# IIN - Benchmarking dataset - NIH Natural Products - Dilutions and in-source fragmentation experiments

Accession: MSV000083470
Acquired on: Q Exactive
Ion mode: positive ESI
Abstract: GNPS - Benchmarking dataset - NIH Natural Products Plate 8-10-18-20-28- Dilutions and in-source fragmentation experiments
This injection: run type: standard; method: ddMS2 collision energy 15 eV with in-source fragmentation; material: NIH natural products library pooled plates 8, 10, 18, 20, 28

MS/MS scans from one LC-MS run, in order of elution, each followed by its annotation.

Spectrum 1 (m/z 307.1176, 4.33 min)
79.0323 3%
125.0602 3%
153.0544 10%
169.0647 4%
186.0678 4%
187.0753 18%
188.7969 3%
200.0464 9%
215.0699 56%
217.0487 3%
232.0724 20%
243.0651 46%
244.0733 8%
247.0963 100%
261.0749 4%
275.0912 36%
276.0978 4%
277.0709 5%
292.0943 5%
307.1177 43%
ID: C16H19O6+; most likely C16H18O6 as [M+H]+. No structure assigned.
Candidates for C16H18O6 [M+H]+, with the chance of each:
  COc1cc(-c2cc(OC)c(O)c(OC)c2)cc(OC)c1O (29%)
  COc1cc(-c2cc(O)c(OC)c(OC)c2)cc(O)c1OC (11%)
  4-(4-hydroxy-2,5-dimethoxyphenyl)-2,5-dimethoxyphenol, COc1cc(-c2cc(OC)c(O)cc2OC)c(OC)cc1O (7%)
  not listed (53%)

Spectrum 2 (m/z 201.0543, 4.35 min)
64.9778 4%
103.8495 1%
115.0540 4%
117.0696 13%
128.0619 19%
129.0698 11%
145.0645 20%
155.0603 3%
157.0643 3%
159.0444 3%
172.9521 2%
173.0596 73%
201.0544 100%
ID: The ion is C12H9O3+.

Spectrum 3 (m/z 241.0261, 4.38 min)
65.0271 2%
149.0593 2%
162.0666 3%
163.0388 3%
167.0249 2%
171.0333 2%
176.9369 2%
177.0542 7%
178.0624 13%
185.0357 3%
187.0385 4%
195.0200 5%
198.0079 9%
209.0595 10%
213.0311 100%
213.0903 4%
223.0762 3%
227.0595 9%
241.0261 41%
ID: The ion is C11H10ClO4+.

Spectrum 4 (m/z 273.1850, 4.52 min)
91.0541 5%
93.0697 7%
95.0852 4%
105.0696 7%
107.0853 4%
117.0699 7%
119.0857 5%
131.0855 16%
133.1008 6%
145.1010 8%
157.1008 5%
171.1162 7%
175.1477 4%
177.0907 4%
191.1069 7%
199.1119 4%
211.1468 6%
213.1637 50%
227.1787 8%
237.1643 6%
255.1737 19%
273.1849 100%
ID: The ion is C18H25O2+.

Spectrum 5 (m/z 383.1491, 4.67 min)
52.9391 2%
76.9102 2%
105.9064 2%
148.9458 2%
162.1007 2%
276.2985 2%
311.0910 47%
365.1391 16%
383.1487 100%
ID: The ion is C22H23O6+.
Candidates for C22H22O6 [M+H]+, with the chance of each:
  COc1ccc(-c2coc3cc(OC)c4c(c3c2=O)OC(C)(C)C(O)C4)cc1 (16%)
  COCOc1cc2occ(-c3ccccc3)c(=O)c2c2c1CC(O)C(C)(C)O2 (6%)
  not listed (78%)
